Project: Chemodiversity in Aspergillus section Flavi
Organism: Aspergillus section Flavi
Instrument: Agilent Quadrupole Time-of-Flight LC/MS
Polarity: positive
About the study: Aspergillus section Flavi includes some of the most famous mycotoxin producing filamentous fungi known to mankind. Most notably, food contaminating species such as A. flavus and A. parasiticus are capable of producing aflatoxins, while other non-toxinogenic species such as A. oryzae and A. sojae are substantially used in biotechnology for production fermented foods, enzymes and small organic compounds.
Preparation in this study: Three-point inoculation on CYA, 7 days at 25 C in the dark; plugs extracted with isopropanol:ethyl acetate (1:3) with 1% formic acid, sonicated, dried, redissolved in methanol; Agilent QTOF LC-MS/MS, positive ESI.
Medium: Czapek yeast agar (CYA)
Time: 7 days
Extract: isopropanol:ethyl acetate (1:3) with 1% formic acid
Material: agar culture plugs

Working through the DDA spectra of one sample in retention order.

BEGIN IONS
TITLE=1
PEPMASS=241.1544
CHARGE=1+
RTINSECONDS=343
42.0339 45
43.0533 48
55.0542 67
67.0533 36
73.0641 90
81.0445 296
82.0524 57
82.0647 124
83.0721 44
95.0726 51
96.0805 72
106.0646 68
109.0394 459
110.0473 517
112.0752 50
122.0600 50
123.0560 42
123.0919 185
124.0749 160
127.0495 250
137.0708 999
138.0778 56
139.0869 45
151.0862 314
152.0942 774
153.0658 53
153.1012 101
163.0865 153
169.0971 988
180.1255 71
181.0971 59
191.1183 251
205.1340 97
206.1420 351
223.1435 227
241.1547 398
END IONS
Likely formula C12H20N2O3 ([M+H]+, ion C12H21N2O3+). (p = 0.98).
Ranked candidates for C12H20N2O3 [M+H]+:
Neohydroxyaspergillic Acid, CC(C)Cc1ncc(C(O)C(C)C)n(O)c1=O: 19%
CCC(C)(O)c1cnc(CC(C)C)c(=O)n1O: 16%
something else: 65%
Peaks:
241.1547 C12H21N2O3+ (precursor)
223.1435 C12H19N2O2+ (loss of H2O)
206.1420 C12H18N2O+•
205.1340 C12H17N2O+ (loss of 2 H2O)
191.1183 C11H15N2O+ (loss of CH6O2)
181.0971 C9H13N2O2+ (loss of C3H8O)
169.0971 C8H13N2O2+ (loss of C4H8O)
163.0865 C9H11N2O+ (loss of C3H10O2)
153.1012 C8H13N2O+ (loss of C4H8O2)
153.0658 C7H9N2O2+ (loss of C5H12O)
152.0942 C8H12N2O+•
151.0862 C8H11N2O+ (loss of C4H10O2)
139.0869 C7H11N2O+ (loss of C5H10O2)
137.0708 C7H9N2O+ (loss of C5H12O2)
127.0495 C5H7N2O2+ (loss of C7H14O)
124.0749 C7H10NO+ (loss of C5H11NO2)
123.0919 C7H11N2+ (loss of C5H10O3)
122.0600 C7H8NO+ (loss of C5H13NO2)
112.0752 C6H10NO+ (loss of C6H11NO2)
110.0473 C5H6N2O+•
109.0394 C5H5N2O+ (loss of C7H16O2)
106.0646 C7H8N+ (loss of C5H13NO3)
96.0805 C6H10N+ (loss of C6H11NO3)
82.0647 C5H8N+ (loss of C7H13NO3)
81.0445 C4H5N2+ (loss of C8H16O3)
73.0641 C4H9O+ (loss of C8H12N2O2)
55.0542 C4H7+ (loss of C8H14N2O3)
43.0533 C3H7+ (loss of C9H14N2O3)
42.0339 C2H4N+ (loss of C10H17NO3)

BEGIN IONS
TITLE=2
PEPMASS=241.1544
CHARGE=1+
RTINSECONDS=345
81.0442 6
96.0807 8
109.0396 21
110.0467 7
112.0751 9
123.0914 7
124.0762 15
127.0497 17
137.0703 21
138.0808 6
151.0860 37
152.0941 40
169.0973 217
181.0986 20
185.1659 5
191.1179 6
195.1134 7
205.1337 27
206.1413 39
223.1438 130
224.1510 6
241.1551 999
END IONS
Likely formula C12H20N2O3 ([M+H]+, ion C12H21N2O3+). Class: Diazines. (p = 0.99).
Ranked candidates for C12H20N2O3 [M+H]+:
CC(C)Cc1ncc(C(O)C(C)C)[n+]([O-])c1O: 29%
CCC(C)(O)c1cnc(CC(C)C)c(=O)n1O: 14%
something else: 57%
Peaks:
241.1551 C12H21N2O3+ (precursor)
223.1438 C12H19N2O2+ (loss of H2O)
206.1413 C12H18N2O+•
205.1337 C12H17N2O+ (loss of 2 H2O)
169.0973 C8H13N2O2+ (loss of C4H8O)
152.0941 C8H12N2O+•
151.0860 C8H11N2O+ (loss of C4H10O2)
137.0703 C7H9N2O+ (loss of C5H12O2)
127.0497 C5H7N2O2+ (loss of C7H14O)
124.0762 C7H10NO+ (loss of C5H11NO2)
112.0751 C6H10NO+ (loss of C6H11NO2)
109.0396 C5H5N2O+ (loss of C7H16O2)

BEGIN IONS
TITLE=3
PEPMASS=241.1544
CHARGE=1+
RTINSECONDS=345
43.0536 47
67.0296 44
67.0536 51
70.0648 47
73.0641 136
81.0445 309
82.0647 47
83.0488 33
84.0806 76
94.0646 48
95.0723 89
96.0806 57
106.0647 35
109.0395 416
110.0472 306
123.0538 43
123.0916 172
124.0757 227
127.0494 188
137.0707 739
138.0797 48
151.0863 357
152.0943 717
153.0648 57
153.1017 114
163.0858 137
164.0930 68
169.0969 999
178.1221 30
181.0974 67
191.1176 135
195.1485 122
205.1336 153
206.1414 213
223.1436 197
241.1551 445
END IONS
Likely formula C12H20N2O3 ([M+H]+, ion C12H21N2O3+). Class: Diazines. (p = 0.98).
Ranked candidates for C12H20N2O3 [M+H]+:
Neohydroxyaspergillic Acid, CC(C)Cc1ncc(C(O)C(C)C)n(O)c1=O: 19%
CCC(C)(O)c1cnc(CC(C)C)c(=O)n1O: 16%
something else: 65%
Peaks:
241.1551 C12H21N2O3+ (precursor)
223.1436 C12H19N2O2+ (loss of H2O)
206.1414 C12H18N2O+•
205.1336 C12H17N2O+ (loss of 2 H2O)
195.1485 C11H19N2O+ (loss of CH2O2)
191.1176 C11H15N2O+ (loss of CH6O2)
181.0974 C9H13N2O2+ (loss of C3H8O)
169.0969 C8H13N2O2+ (loss of C4H8O)
163.0858 C9H11N2O+ (loss of C3H10O2)
153.1017 C8H13N2O+ (loss of C4H8O2)
153.0648 C7H9N2O2+ (loss of C5H12O)
152.0943 C8H12N2O+•
151.0863 C8H11N2O+ (loss of C4H10O2)
137.0707 C7H9N2O+ (loss of C5H12O2)
127.0494 C5H7N2O2+ (loss of C7H14O)
124.0757 C7H10NO+ (loss of C5H11NO2)
123.0916 C7H11N2+ (loss of C5H10O3)
110.0472 C5H6N2O+•
109.0395 C5H5N2O+ (loss of C7H16O2)
96.0806 C6H10N+ (loss of C6H11NO3)
94.0646 C6H8N+ (loss of C6H13NO3)
84.0806 C5H10N+ (loss of C7H11NO3)
82.0647 C5H8N+ (loss of C7H13NO3)
81.0445 C4H5N2+ (loss of C8H16O3)
73.0641 C4H9O+ (loss of C8H12N2O2)
70.0648 C4H8N+ (loss of C8H13NO3)
67.0536 C5H7+ (loss of C7H14N2O3)
67.0296 C3H3N2+ (loss of C9H18O3)
43.0536 C3H7+ (loss of C9H14N2O3)

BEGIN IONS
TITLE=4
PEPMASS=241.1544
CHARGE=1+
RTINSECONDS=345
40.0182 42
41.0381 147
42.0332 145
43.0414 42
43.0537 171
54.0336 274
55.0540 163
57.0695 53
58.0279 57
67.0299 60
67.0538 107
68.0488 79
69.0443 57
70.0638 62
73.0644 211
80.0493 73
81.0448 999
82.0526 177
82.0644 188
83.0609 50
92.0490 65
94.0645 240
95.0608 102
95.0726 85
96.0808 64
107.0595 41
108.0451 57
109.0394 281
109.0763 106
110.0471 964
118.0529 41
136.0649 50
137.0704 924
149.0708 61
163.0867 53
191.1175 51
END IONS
Likely formula C12H20N2O3 ([M+H]+, ion C12H21N2O3+). Class: Diazines. (p = 0.93).
Ranked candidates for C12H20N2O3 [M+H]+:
CCC(C)(O)c1cnc(CC(C)C)c(=O)n1O: 23%
Neohydroxyaspergillic Acid, CC(C)Cc1ncc(C(O)C(C)C)n(O)c1=O: 19%
something else: 58%
Peaks:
191.1175 C11H15N2O+ (loss of CH6O2)
163.0867 C9H11N2O+ (loss of C3H10O2)
137.0704 C7H9N2O+ (loss of C5H12O2)
110.0471 C5H6N2O+•
109.0763 C6H9N2+ (loss of C6H12O3)
109.0394 C5H5N2O+ (loss of C7H16O2)
107.0595 C6H7N2+ (loss of C6H14O3)
96.0808 C6H10N+ (loss of C6H11NO3)
95.0608 C5H7N2+ (loss of C7H14O3)
94.0645 C6H8N+ (loss of C6H13NO3)
92.0490 C6H6N+ (loss of C6H15NO3)
83.0609 C4H7N2+ (loss of C8H14O3)
82.0644 C5H8N+ (loss of C7H13NO3)
81.0448 C4H5N2+ (loss of C8H16O3)
80.0493 C5H6N+ (loss of C7H15NO3)
73.0644 C4H9O+ (loss of C8H12N2O2)
69.0443 C3H5N2+ (loss of C9H16O3)
68.0488 C4H6N+ (loss of C8H15NO3)
67.0538 C5H7+ (loss of C7H14N2O3)
58.0279 C2H4NO+ (loss of C10H17NO2)
57.0695 C4H9+ (loss of C8H12N2O3)
55.0540 C4H7+ (loss of C8H14N2O3)
54.0336 C3H4N+ (loss of C9H17NO3)
43.0537 C3H7+ (loss of C9H14N2O3)
42.0332 C2H4N+ (loss of C10H17NO3)
41.0381 C3H5+
40.0182 C2H2N+

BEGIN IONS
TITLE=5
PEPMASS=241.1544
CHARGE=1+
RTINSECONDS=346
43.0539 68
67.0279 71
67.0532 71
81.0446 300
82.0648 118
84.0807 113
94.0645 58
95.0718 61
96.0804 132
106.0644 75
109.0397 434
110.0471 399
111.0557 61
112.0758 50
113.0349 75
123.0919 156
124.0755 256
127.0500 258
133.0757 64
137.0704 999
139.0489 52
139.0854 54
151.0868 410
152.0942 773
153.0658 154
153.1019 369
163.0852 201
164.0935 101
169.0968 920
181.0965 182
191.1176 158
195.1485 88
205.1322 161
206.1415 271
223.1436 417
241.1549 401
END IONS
Likely formula C12H20N2O3 ([M+H]+, ion C12H21N2O3+). Class: Diazines. (p = 0.96).
Ranked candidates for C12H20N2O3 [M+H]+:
Neohydroxyaspergillic Acid, CC(C)Cc1ncc(C(O)C(C)C)n(O)c1=O: 19%
CCC(C)(O)c1cnc(CC(C)C)c(=O)n1O: 16%
something else: 65%
Peaks:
241.1549 C12H21N2O3+ (precursor)
223.1436 C12H19N2O2+ (loss of H2O)
206.1415 C12H18N2O+•
205.1322 C12H17N2O+ (loss of 2 H2O)
195.1485 C11H19N2O+ (loss of CH2O2)
191.1176 C11H15N2O+ (loss of CH6O2)
181.0965 C9H13N2O2+ (loss of C3H8O)
169.0968 C8H13N2O2+ (loss of C4H8O)
164.0935 C9H12N2O+•
153.1019 C8H13N2O+ (loss of C4H8O2)
153.0658 C7H9N2O2+ (loss of C5H12O)
152.0942 C8H12N2O+•
151.0868 C8H11N2O+ (loss of C4H10O2)
139.0854 C7H11N2O+ (loss of C5H10O2)
139.0489 C6H7N2O2+ (loss of C6H14O)
137.0704 C7H9N2O+ (loss of C5H12O2)
127.0500 C5H7N2O2+ (loss of C7H14O)
124.0755 C7H10NO+ (loss of C5H11NO2)
123.0919 C7H11N2+ (loss of C5H10O3)
113.0349 C4H5N2O2+ (loss of C8H16O)
112.0758 C6H10NO+ (loss of C6H11NO2)
111.0557 C5H7N2O+ (loss of C7H14O2)
110.0471 C5H6N2O+•
109.0397 C5H5N2O+ (loss of C7H16O2)
106.0644 C7H8N+ (loss of C5H13NO3)
96.0804 C6H10N+ (loss of C6H11NO3)
94.0645 C6H8N+ (loss of C6H13NO3)
84.0807 C5H10N+ (loss of C7H11NO3)
82.0648 C5H8N+ (loss of C7H13NO3)
81.0446 C4H5N2+ (loss of C8H16O3)
67.0532 C5H7+ (loss of C7H14N2O3)
43.0539 C3H7+ (loss of C9H14N2O3)

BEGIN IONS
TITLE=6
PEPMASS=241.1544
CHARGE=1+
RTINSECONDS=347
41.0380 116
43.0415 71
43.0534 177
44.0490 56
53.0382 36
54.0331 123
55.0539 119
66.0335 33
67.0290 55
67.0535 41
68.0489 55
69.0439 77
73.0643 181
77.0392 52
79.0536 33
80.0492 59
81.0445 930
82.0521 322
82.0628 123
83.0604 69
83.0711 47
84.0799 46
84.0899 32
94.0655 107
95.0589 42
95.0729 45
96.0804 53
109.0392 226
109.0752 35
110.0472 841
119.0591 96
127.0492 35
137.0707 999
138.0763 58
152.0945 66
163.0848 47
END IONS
Likely formula C12H20N2O3 ([M+H]+, ion C12H21N2O3+). Class: Diazines. (p = 0.93).
Ranked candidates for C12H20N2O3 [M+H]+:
CCC(C)(O)c1cnc(CC(C)C)c(=O)n1O: 23%
Neohydroxyaspergillic Acid, CC(C)Cc1ncc(C(O)C(C)C)n(O)c1=O: 19%
something else: 58%
Peaks:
137.0707 C7H9N2O+ (loss of C5H12O2)
119.0591 C7H7N2+ (loss of C5H14O3)
110.0472 C5H6N2O+•
109.0392 C5H5N2O+ (loss of C7H16O2)
96.0804 C6H10N+ (loss of C6H11NO3)
94.0655 C6H8N+ (loss of C6H13NO3)
84.0799 C5H10N+ (loss of C7H11NO3)
83.0604 C4H7N2+ (loss of C8H14O3)
81.0445 C4H5N2+ (loss of C8H16O3)
80.0492 C5H6N+ (loss of C7H15NO3)
77.0392 C6H5+ (loss of C6H16N2O3)
73.0643 C4H9O+ (loss of C8H12N2O2)
69.0439 C3H5N2+ (loss of C9H16O3)
68.0489 C4H6N+ (loss of C8H15NO3)
67.0535 C5H7+ (loss of C7H14N2O3)
67.0290 C3H3N2+ (loss of C9H18O3)
55.0539 C4H7+ (loss of C8H14N2O3)
54.0331 C3H4N+ (loss of C9H17NO3)
44.0490 C2H6N+ (loss of C10H15NO3)
43.0534 C3H7+ (loss of C9H14N2O3)
41.0380 C3H5+

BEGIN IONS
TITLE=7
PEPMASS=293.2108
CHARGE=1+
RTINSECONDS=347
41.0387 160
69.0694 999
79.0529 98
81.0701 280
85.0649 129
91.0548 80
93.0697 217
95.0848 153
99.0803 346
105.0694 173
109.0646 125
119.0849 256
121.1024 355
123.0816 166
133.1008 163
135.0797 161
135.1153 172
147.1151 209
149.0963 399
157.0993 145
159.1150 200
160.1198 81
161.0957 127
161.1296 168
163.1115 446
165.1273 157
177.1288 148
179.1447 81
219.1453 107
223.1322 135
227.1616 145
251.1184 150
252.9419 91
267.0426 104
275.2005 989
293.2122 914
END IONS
The ion is C18H29O3+. (p = 1.00).
Ranked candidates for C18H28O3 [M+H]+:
FA 18:4+1O, CCC=CCC1C(=O)C=CC1CCCCCCCC(=O)O: 8%
11-[3-[(Z)-pent-2-enyl]oxiren-2-yl]undec-9-enoic acid, CCC=CCC1=C(CC=CCCCCCCCC(=O)O)O1: 3%
something else: 89%
Peaks:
293.2122 C18H29O3+ (precursor)
275.2005 C18H27O2+ (loss of H2O)
223.1322 C13H19O3+ (loss of C5H10)
165.1273 C11H17O+ (loss of C7H12O2)
163.1115 C11H15O+ (loss of C7H14O2)
161.0957 C11H13O+ (loss of C7H16O2)
149.0963 C10H13O+ (loss of C8H16O2)
135.0797 C9H11O+ (loss of C9H18O2)
133.1008 C10H13+ (loss of C8H16O3)
119.0849 C9H11+ (loss of C9H18O3)
109.0646 C7H9O+ (loss of C11H20O2)
105.0694 C8H9+ (loss of C10H20O3)
99.0803 C6H11O+ (loss of C12H18O2)
95.0848 C7H11+ (loss of C11H18O3)
93.0697 C7H9+
91.0548 C7H7+
85.0649 C5H9O+
81.0701 C6H9+
69.0694 C5H9+
41.0387 C3H5+

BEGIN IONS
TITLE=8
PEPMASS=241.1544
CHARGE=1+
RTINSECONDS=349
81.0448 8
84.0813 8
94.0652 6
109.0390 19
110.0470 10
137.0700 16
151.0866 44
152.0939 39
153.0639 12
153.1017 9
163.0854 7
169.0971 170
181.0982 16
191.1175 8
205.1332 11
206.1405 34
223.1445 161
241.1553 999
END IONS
Likely formula C12H20N2O3 ([M+H]+, ion C12H21N2O3+). Class: Diazines. (p = 0.98).
Ranked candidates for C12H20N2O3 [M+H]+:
CC(C)Cc1ncc(C(O)C(C)C)[n+]([O-])c1O: 29%
CCC(C)(O)c1cnc(CC(C)C)c(=O)n1O: 14%
something else: 57%
Peaks:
241.1553 C12H21N2O3+ (precursor)
223.1445 C12H19N2O2+ (loss of H2O)
206.1405 C12H18N2O+•
205.1332 C12H17N2O+ (loss of 2 H2O)
191.1175 C11H15N2O+ (loss of CH6O2)
169.0971 C8H13N2O2+ (loss of C4H8O)
163.0854 C9H11N2O+ (loss of C3H10O2)
153.1017 C8H13N2O+ (loss of C4H8O2)
152.0939 C8H12N2O+•
151.0866 C8H11N2O+ (loss of C4H10O2)
137.0700 C7H9N2O+ (loss of C5H12O2)
109.0390 C5H5N2O+ (loss of C7H16O2)
84.0813 C5H10N+ (loss of C7H11NO3)
81.0448 C4H5N2+ (loss of C8H16O3)
